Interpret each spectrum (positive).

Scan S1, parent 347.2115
142.0630 : 25; 148.0742 : 1000 = C9H10NO+ (C14H17N lost); 149.0773 : 91; 170.0582 : 68 = C11H8NO+ (C12H19N lost); 176.1060 : 169 = C11H14NO+ (C12H13N lost); 177.1084 : 23; 198.0897 : 133 = C13H12NO+ (C10H15N lost); 347.2111 : 175 = C23H27N2O+ precursor.
Which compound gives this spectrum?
Likely formula C23H26N2O ([M+H]+, ion C23H27N2O+). Observed at 386 s.

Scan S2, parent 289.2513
95.0844 : 511 = C7H11+ (C13H22O lost); 105.0685 : 685 = C8H9+ (C12H24O lost); 107.0842 : 781 = C8H11+ (C12H22O lost); 109.0998 : 599 = C8H13+ (C12H20O lost); 119.0839 : 613 = C9H11+ (C11H22O lost); 121.0999 : 786 = C9H13+ (C11H20O lost); 133.0998 : 729 = C10H13+ (C10H20O lost); 135.1157 : 778 = C10H15+ (C10H18O lost); 147.1153 : 945 = C11H15+ (C9H18O lost); 149.1316 : 1000 = C11H17+ (C9H16O lost); 161.1319 : 678 = C12H17+ (C8H16O lost); 175.1462 : 637 = C13H19+ (C7H14O lost); 215.1781 : 642 = C16H23+ (C4H10O lost); 271.2400 : 641 = C20H31+ (H2O lost).
Best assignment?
Ion formula C20H33O+; adduct and structure open. Observed at 387 s.

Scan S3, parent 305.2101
115.0533 : 54 = C9H7+ (C10H22O3 lost); 117.0684 : 309 = C9H9+ (C10H20O3 lost); 137.0580 : 388 = C8H9O2+ (C11H20O lost); 143.0479 : 60 = C10H7O+ (C9H22O2 lost); 145.0631 : 1000 = C10H9O+ (C9H20O2 lost); 146.0670 : 110; 162.0662 : 308; 163.0711 : 52; 175.0737 : 58 = C11H11O2+ (C8H18O lost); 177.0894 : 862 = C11H13O2+ (C8H16O lost); 178.0929 : 92; 201.1624 : 274; 202.1661 : 42; 259.2039 : 41.
Annotation?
Level 3: related to the [M+H-H2O]+ ion of 6-Gingerol, CCCCCC(O)CC(=O)CCc1ccc(O)c(OC)c1, with +C2H4 (+28.0313 Da). That gives C19H29O3+. The formula is firmer than the structure. Observed at 394 s.

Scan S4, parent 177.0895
91.0528 : 240 = C7H7+ (C4H6O2 lost); 115.0530 : 839 = C9H7+ (C2H6O2 lost); 116.0595 : 127; 117.0685 : 1000 = C9H9+ (C2H4O2 lost); 118.0733 : 124; 119.0484 : 60 = C8H7O+ (C3H6O lost); 122.0329 : 96; 136.0511 : 55; 137.0576 : 336 = C8H9O2+ (C3H4 lost); 145.0625 : 531 = C10H9O+ (CH4O lost); 146.0702 : 80; 147.0433 : 100 = C9H7O2+ (C2H6 lost); 155.0582 : 43; 177.0888 : 145 = C11H13O2+ precursor.
What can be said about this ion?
Ion formula C11H13O2+; adduct and structure open. Observed at 395 s.

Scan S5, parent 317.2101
107.0848 : 320 = C8H11+; 121.1008 : 322 = C9H13+ (C11H16O3 lost); 147.1149 : 469 = C11H15+ (C9H14O3 lost); 161.1309 : 348 = C12H17+ (C8H12O3 lost); 163.1101 : 579 = C11H15O+ (C9H14O2 lost); 173.1306 : 303 = C13H17+ (C7H12O3 lost); 175.1471 : 342 = C13H19+ (C7H10O3 lost); 201.1629 : 362 = C15H21+ (C5H8O3 lost); 215.1411 : 323 = C15H19O+ (C5H10O2 lost); 253.1939 : 299 = C19H25+ (CH2O2 + H2O lost); 255.2090 : 472 = C19H27+ (CH2O3 lost); 271.2045 : 415 = C19H27O+ (CH2O2 lost); 273.2191 : 353 = C19H29O+ (CO2 lost); 317.2094 : 1000 = C20H29O3+ precursor.
Best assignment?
Ion formula C20H29O3+; adduct and structure open. Observed at 398 s.
Possible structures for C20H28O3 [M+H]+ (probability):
  C=CC1(C)CC2CCC3C(C)(C(=O)O)CCCC3(C)C2=CC1=O, p=0.07
  C=CC1(C)CCC2=C(CCC3C(C)(C(=O)O)CCCC23C)C1=O, p=0.07
  7-oxo-13-epi-pimara-8,15-dien-18-oic acid, C=CC1(C)CCC2=C(C1)C(=O)CC1C(C)(C(=O)O)CCCC21C, p=0.04
  other, p=0.82

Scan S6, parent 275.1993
79.0555 : 156; 91.0523 : 193 = C7H7+ (C11H20O2 lost); 93.0697 : 287 = C7H9+ (C11H18O2 lost); 107.0850 : 175 = C8H11+ (C10H16O2 lost); 117.0668 : 148; 121.0996 : 333 = C9H13+ (C9H14O2 lost); 133.1000 : 148 = C10H13+ (C8H14O2 lost); 146.0706 : 422; 149.1328 : 149 = C11H17+ (C7H10O2 lost); 151.0740 : 606 = C9H11O2+ (C9H16 lost); 160.0860 : 260; 177.0894 : 1000 = C11H13O2+ (C7H14 lost); 178.0919 : 152; 191.1049 : 450 = C12H15O2+ (C6H12 lost).
Annotation?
Ion formula C18H27O2+; adduct and structure open. Observed at 400 s.
Possible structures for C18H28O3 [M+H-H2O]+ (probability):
  CCCCCCCC(O)C=Cc1ccc(OC)c(OC)c1 (in silico), p=0.10
  other, p=0.90

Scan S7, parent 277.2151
79.0539 : 528 = C6H7+ (C12H22O2 lost); 81.0693 : 148 = C6H9+ (C12H20O2 lost); 91.0533 : 456 = C7H7+ (C11H22O2 lost); 93.0691 : 1000 = C7H9+ (C11H20O2 lost); 95.0847 : 309 = C7H11+ (C11H18O2 lost); 105.0684 : 334 = C8H9+ (C10H20O2 lost); 107.0843 : 657 = C8H11+ (C10H18O2 lost); 109.1008 : 184 = C8H13+ (C10H16O2 lost); 119.0843 : 219 = C9H11+ (C9H18O2 lost); 121.0994 : 703 = C9H13+ (C9H16O2 lost); 133.0996 : 253 = C10H13+ (C8H16O2 lost); 135.1157 : 653 = C10H15+ (C8H14O2 lost); 147.1155 : 207 = C11H15+ (C7H14O2 lost); 149.1314 : 554 = C11H17+ (C7H12O2 lost).
Annotation?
Ion formula C18H29O2+; adduct and structure open. Observed at 401 s.

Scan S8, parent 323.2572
81.0694 : 137 = C6H9+; 93.0690 : 126 = C7H9+; 95.0846 : 274 = C7H11+; 107.0843 : 235 = C8H11+; 109.1001 : 294 = C8H13+; 121.0997 : 373 = C9H13+; 123.1154 : 153 = C9H15+; 133.0997 : 111 = C10H13+ (C10H22O3 lost); 135.1154 : 726 = C10H15+ (C10H20O3 lost); 147.1152 : 126 = C11H15+ (C9H20O3 lost); 149.1308 : 1000 = C11H17+ (C9H18O3 lost); 163.1467 : 303 = C12H19+ (C8H16O3 lost); 177.1621 : 187 = C13H21+ (C7H14O3 lost); 277.2514 : 583 = C19H33O+ (CH2O2 lost).
What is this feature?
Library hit: Imbricatolic Acid; C20H34O3; [M+H]+; C=C1CCC2C(C)(C(=O)O)CCCC2(C)C1CCC(C)CCO. Observed at 402 s.

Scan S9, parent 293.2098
91.0535 : 240 = C7H7+; 93.0689 : 211 = C7H9+; 95.0849 : 159 = C7H11+ (C11H18O3 lost); 105.0688 : 255 = C8H9+ (C10H20O3 lost); 107.0846 : 171 = C8H11+ (C10H18O3 lost); 117.0683 : 166 = C9H9+ (C9H20O3 lost); 119.0843 : 214 = C9H11+ (C9H18O3 lost); 121.1000 : 145 = C9H13+ (C9H16O3 lost); 131.0842 : 299 = C10H11+ (C8H18O3 lost); 133.0998 : 207 = C10H13+ (C8H16O3 lost); 137.0940 : 149 = C9H13O+ (C9H16O2 lost); 145.1001 : 186 = C11H13+ (C7H16O3 lost); 219.1729 : 1000 = C15H23O+ (C3H6O2 lost); 220.1769 : 188.
What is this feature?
Ion formula C18H29O3+; adduct and structure open. Observed at 413 s.

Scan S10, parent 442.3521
85.0273 : 346 = C4H5O2+; 86.0303 : 35; 144.0985 : 137; 145.0474 : 92 = C6H9O4+; 147.1173 : 54; 175.1463 : 52 = C13H19+; 275.1515 : 40; 442.3524 : 1000 = C25H48NO5+ precursor.
What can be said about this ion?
Ion formula C25H48NO5+; adduct and structure open. Observed at 416 s.

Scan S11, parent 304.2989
91.0536 : 973 = C7H7+; 92.0575 : 72; 95.0840 : 28; 105.0677 : 32; 147.1136 : 31; 185.1306 : 20; 212.2358 : 1000 = C14H30N+ (C7H8 lost); 213.2381 : 115; 256.2114 : 33; 304.2984 : 708 = C21H38N+ precursor.
Which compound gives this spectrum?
Benzododecinium, CCCCCCCCCCCC[N+](C)(C)Cc1ccccc1 or a close isomer (C21H38N, [M]+). Observed at 417 s.
Possible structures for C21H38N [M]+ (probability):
  Benzododecinium, CCCCCCCCCCCC[N+](C)(C)Cc1ccccc1, p=0.95
  other, p=0.05

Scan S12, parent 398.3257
85.0278 : 971 = C4H5O2+; 86.0320 : 56; 95.0851 : 39; 121.0976 : 41; 135.1128 : 31; 144.1015 : 134 = C7H14NO2+; 149.1325 : 60 = C11H17+; 167.1391 : 31; 237.2180 : 31; 283.1899 : 32; 296.2916 : 46 = C19H38NO+ (C4H6O3 lost); 338.2632 : 71 = C20H36NO3+ (C3H8O lost); 339.2492 : 82 = C20H35O4+ (C3H9N lost); 398.3247 : 1000 = C23H44NO4+ precursor.
Identity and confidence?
acylcarnitine; CAR 16:1; C23H43NO4; [M+H]+. Double-bond position and branching are not determined. Observed at 420 s.

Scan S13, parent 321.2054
103.0531 : 53 = C8H7+; 117.0686 : 25; 122.0351 : 50; 131.0475 : 238 = C9H7O+ (C10H22O3 lost); 132.0522 : 21; 137.0583 : 1000 = C8H9O2+ (C11H20O2 lost); 138.0620 : 79; 145.0634 : 66 = C10H9O+ (C9H20O3 lost); 163.0739 : 260 = C10H11O2+ (C9H18O2 lost); 164.0772 : 30; 177.0892 : 59 = C11H13O2+ (C8H16O2 lost).
Best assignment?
Ion formula C19H29O4+; adduct and structure open. Observed at 424 s.

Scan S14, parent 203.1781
91.0535 : 276 = C7H7+ (C8H16 lost); 93.0690 : 145 = C7H9+ (C8H14 lost); 95.0856 : 133 = C7H11+ (C8H12 lost); 105.0690 : 1000 = C8H9+ (C7H14 lost); 107.0843 : 168 = C8H11+ (C7H12 lost); 117.0686 : 143 = C9H9+ (C6H14 lost); 119.0841 : 683 = C9H11+ (C6H12 lost); 121.0997 : 173 = C9H13+ (C6H10 lost); 131.0843 : 175 = C10H11+ (C5H12 lost); 133.0997 : 458 = C10H13+ (C5H10 lost); 145.0997 : 251 = C11H13+ (C4H10 lost); 147.1151 : 696 = C11H15+ (C4H8 lost); 159.1159 : 130 = C12H15+ (C3H8 lost); 161.1311 : 212 = C12H17+ (C3H6 lost).
What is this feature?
Ion formula C15H23+; adduct and structure open. Observed at 425 s.

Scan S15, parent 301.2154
123.1157 : 41 = C9H15+ (C11H14O2 lost); 147.0778 : 30 = C10H11O+ (C10H18O lost); 159.0780 : 31 = C11H11O+ (C9H18O lost); 161.0937 : 31 = C11H13O+ (C9H16O lost); 163.0742 : 120 = C10H11O2+ (C10H18 lost); 171.0792 : 107 = C12H11O+ (C8H18O lost); 185.0944 : 60 = C13H13O+ (C7H16O lost); 199.1104 : 44 = C14H15O+ (C6H14O lost); 205.1208 : 133 = C13H17O2+ (C7H12 lost); 213.1260 : 123 = C15H17O+ (C5H12O lost); 241.1571 : 41 = C17H21O+ (C3H8O lost); 259.1678 : 196 = C17H23O2+ (C3H6 lost); 260.1711 : 39; 301.2152 : 1000 = C20H29O2+ precursor.
Annotation?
Likely formula C20H28O2 ([M+H]+, ion C20H29O2+). Likely class: Prenol lipids. Observed at 426 s.
Possible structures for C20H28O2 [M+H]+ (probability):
  Sugiol, CC(C)c1cc2c(cc1O)C1(C)CCCC(C)(C)C1CC2=O, p=0.18
  CC(C)c1cc2c(cc1O)C(=O)CC1C(C)(C)CCCC21C, p=0.09
  CC(C)c1c(O)ccc2c1CC(=O)C1C(C)(C)CCCC21C, p=0.08
  CC(C)c1c(O)ccc2c1CC1OCC3(C)CCCC2(C)C13, p=0.05
  other, p=0.60

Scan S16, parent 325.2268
148.0750 : 34; 176.1053 : 289 = C11H14NO+ (C10H15N lost); 177.1079 : 41; 253.1307 : 29; 281.1635 : 1000 = C18H21N2O+ (C3H8 lost); 282.1669 : 189; 296.1864 : 142; 297.1912 : 25; 325.2264 : 214 = C21H29N2O+ precursor.
Which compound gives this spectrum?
Ion formula C21H29N2O+; adduct and structure open. Likely class: Benzene and substituted derivatives. Observed at 430 s.

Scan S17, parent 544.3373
86.0966 : 42 = C5H12N+; 104.1057 : 215 = C5H14NO+; 146.9802 : 209 = C2H5NaO4P+; 164.9924 : 25; 184.0712 : 20; 339.2888 : 172; 340.2881 : 42; 441.2404 : 25; 485.2636 : 1000 = C23H43NaO7P+ (C3H9N lost); 486.2675 : 276; 487.2712 : 57; 541.3205 : 34; 544.3375 : 140 = C26H52NNaO7P+ precursor.
What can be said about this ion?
Likely formula C26H52NO7P ([M+Na]+, ion C26H52NNaO7P+). Observed at 432 s.

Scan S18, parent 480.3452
86.0957 : 175 = C5H12N+; 98.9835 : 24; 104.1058 : 557 = C5H14NO+; 105.1094 : 33; 124.9984 : 471 = C2H6O4P+; 166.0618 : 81; 181.0246 : 279 = C5H10O5P+; 184.0719 : 1000 = C5H15NO4P+; 185.0747 : 60; 240.0987 : 257; 241.1010 : 28; 480.3450 : 791 = C24H51NO6P+ precursor.
What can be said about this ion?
Ion formula C24H51NO6P+; adduct and structure open. Observed at 433 s.

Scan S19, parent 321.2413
81.0693 : 368 = C6H9+; 93.0692 : 290 = C7H9+; 107.0846 : 667 = C8H11+; 109.0994 : 441 = C8H13+; 119.0842 : 255 = C9H11+; 121.1003 : 456 = C9H13+; 123.1149 : 404 = C9H15+ (C11H18O3 lost); 133.0996 : 478 = C10H13+ (C10H20O3 lost); 135.1151 : 628 = C10H15+ (C10H18O3 lost); 147.1154 : 976 = C11H15+ (C9H18O3 lost); 149.1307 : 1000 = C11H17+ (C9H16O3 lost); 161.1304 : 688 = C12H17+ (C8H16O3 lost); 175.1457 : 390 = C13H19+ (C7H14O3 lost); 257.2243 : 443 = C19H29+ (CH2O2 + H2O lost).
Which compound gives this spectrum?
Ion formula C20H33O3+; adduct and structure open. Observed at 433 s.

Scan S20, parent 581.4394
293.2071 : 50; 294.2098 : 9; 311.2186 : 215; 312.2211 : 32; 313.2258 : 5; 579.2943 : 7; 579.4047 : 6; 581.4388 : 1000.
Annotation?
Likely formula C32H62O7 ([M+Na]+, ion C32H62NaO7+). Observed at 436 s.

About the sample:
Acquired on: maXis
Sample metadata: run type: blank; method: C18 reverse phase UHPLC, maXis Impact HD, ESI positive, LC-MS/MS
Study: GFOP - Food - Italy - Italy plate1
